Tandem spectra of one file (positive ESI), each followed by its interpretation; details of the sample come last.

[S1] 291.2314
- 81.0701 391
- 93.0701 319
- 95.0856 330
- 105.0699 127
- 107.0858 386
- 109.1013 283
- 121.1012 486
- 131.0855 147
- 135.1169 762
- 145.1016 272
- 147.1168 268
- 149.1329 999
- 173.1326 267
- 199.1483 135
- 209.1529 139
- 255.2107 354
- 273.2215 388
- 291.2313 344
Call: Ion C19H31O2+, likely [M+H]+ of C19H30O2; structure open. Observed at 295 s.
Ranked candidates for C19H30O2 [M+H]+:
- 0.30 androst-5-en-3beta,17beta-diol, CC12CCC(O)CC1=CCC1C2CCC2(C)C(O)CCC12
- 0.09 CC12CCCC1C1CCC3CC(O)CC(=O)C3(C)C1CC2
- 0.06 3-Hydroxyandrostan-16-one, CC12CCC3C(CCC4CC(O)CCC43C)C1CC(=O)C2
- 0.04 CC12CC(=O)C3C(CCC4CCCCC43C)C1CCC2O (in silico)
- 0.51 something else
Peak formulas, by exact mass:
- 81.0701: C6H9+
- 93.0701: C7H9+
- 95.0856: C7H11+
- 105.0699: C8H9+
- 107.0858: C8H11+
- 109.1013: C8H13+
- 121.1012: C9H13+
- 131.0855: C10H11+
- 135.1169: C10H15+
- 145.1016: C11H13+
- 147.1168: C11H15+
- 149.1329: C11H17+
- 173.1326: C13H17+
- 255.2107: C19H27+ (2 H2O lost)
- 273.2215: C19H29O+ (H2O lost)
- 291.2313: C19H31O2+ precursor

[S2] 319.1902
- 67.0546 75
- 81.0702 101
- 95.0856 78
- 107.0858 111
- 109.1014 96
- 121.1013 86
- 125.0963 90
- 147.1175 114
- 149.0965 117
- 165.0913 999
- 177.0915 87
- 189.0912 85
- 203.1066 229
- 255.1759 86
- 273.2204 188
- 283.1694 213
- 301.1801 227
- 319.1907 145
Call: Composition C19H27O4+; not identified further. Observed at 297 s.
Peak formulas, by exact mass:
- 67.0546: C5H7+
- 81.0702: C6H9+
- 95.0856: C7H11+
- 107.0858: C8H11+
- 109.1014: C8H13+
- 121.1013: C9H13+
- 125.0963: C8H13O+
- 147.1175: C11H15+
- 149.0965: C10H13O+
- 165.0913: C10H13O2+
- 177.0915: C11H13O2+
- 189.0912: C12H13O2+
- 203.1066: C13H15O2+
- 283.1694: C19H23O2+ (2 H2O lost)
- 301.1801: C19H25O3+ (H2O lost)
- 319.1907: C19H27O4+ precursor

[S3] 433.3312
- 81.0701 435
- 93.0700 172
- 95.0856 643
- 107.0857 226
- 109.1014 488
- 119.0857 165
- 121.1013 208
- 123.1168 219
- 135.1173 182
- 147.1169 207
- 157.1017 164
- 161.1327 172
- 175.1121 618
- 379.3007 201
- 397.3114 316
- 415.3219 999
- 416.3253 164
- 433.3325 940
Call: Level 3: related to the [M+H]+ ion of 7-Oxocholesterol, CC(C)CCCC(C)C1CCC2C3C(=O)C=C4CC(O)CCC4(C)C3CCC12C, with +O2 (+31.9898 Da). That gives C27H44O4 ([M+H]+). Reads as two more oxygens. The scaffold is a hypothesis. Observed at 298 s.
Peak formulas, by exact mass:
- 81.0701: C6H9+
- 93.0700: C7H9+
- 95.0856: C7H11+
- 107.0857: C8H11+
- 109.1014: C8H13+
- 119.0857: C9H11+
- 121.1013: C9H13+
- 123.1168: C9H15+
- 135.1173: C10H15+
- 147.1169: C11H15+
- 157.1017: C12H13+
- 175.1121: C12H15O+
- 397.3114: C27H41O2+ (2 H2O lost)
- 415.3219: C27H43O3+ (H2O lost)
- 433.3325: C27H45O4+ precursor

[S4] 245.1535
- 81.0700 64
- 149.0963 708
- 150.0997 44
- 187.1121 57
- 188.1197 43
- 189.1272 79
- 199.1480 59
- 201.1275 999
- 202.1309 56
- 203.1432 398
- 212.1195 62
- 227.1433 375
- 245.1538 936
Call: Composition C16H21O2+; not identified further. Class: Benzopyrans. Observed at 298 s.
Peak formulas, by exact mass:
- 81.0700: C6H9+
- 149.0963: C10H13O+ (C6H8O lost)
- 187.1121: C13H15O+ (C3H6O lost)
- 189.1272: C13H17O+ (C3H4O lost)
- 199.1480: C15H19+ (CH2O2 lost)
- 201.1275: C14H17O+ (C2H4O lost)
- 203.1432: C14H19O+ (C2H2O lost)
- 227.1433: C16H19O+ (H2O lost)
- 245.1538: C16H21O2+ precursor

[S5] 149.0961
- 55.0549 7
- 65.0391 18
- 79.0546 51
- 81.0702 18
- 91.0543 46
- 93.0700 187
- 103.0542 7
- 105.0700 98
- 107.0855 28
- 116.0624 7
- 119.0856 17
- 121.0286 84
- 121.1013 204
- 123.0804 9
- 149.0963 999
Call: Composition C10H13O+; not identified further. Observed at 299 s.
Peak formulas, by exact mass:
- 65.0391: C5H5+ (C5H8O lost)
- 79.0546: C6H7+ (C4H6O lost)
- 81.0702: C6H9+ (C4H4O lost)
- 91.0543: C7H7+ (C3H6O lost)
- 93.0700: C7H9+ (C3H4O lost)
- 105.0700: C8H9+ (C2H4O lost)
- 107.0855: C8H11+ (C2H2O lost)
- 119.0856: C9H11+ (CH2O lost)
- 121.1013: C9H13+ (CO lost)
- 123.0804: C8H11O+ (C2H2 lost)
- 149.0963: C10H13O+ precursor

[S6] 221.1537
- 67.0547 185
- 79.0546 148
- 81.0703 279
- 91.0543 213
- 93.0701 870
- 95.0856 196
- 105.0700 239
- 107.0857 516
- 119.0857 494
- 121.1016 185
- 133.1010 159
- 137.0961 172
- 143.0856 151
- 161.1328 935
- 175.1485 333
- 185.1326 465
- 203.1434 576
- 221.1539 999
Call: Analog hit: Walleminone | C=C1CC(O)C(O)C(C)C(=O)CC2C1CC2(C)C | [M+H-H2O]+ | delta -14.0157 | -CH2. Ion formula C14H21O2+. The scaffold is a hypothesis. Observed at 299 s.
Peak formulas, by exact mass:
- 67.0547: C5H7+
- 79.0546: C6H7+
- 81.0703: C6H9+
- 91.0543: C7H7+
- 93.0701: C7H9+
- 95.0856: C7H11+
- 105.0700: C8H9+
- 107.0857: C8H11+
- 119.0857: C9H11+
- 121.1016: C9H13+
- 133.1010: C10H13+ (C4H8O2 lost)
- 137.0961: C9H13O+ (C5H8O lost)
- 143.0856: C11H11+ (C3H10O2 lost)
- 161.1328: C12H17+ (C2H4O2 lost)
- 175.1485: C13H19+ (CH2O2 lost)
- 185.1326: C14H17+ (2 H2O lost)
- 203.1434: C14H19O+ (H2O lost)
- 221.1539: C14H21O2+ precursor

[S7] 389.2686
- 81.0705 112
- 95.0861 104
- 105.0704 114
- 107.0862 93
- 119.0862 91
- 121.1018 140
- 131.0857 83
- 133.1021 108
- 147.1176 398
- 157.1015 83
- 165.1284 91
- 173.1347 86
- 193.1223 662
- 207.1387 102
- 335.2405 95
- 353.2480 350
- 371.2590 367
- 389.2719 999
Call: Not annotated. Observed at 299 s.

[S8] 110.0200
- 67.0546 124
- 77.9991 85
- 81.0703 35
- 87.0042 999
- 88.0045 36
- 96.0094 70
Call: No annotation. Observed at 300 s.

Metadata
Organism: Rattus norvegicus
Mass spectrometer: Q Exactive
Preparation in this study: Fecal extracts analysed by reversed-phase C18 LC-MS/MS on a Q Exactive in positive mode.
Material: feces
Treatment: control diet
Setting: normal light-dark cycle
Data set: ONR Primary - Rat - fecal
Keywords: ONR, Stool, metabolomics, sleep, GNPS
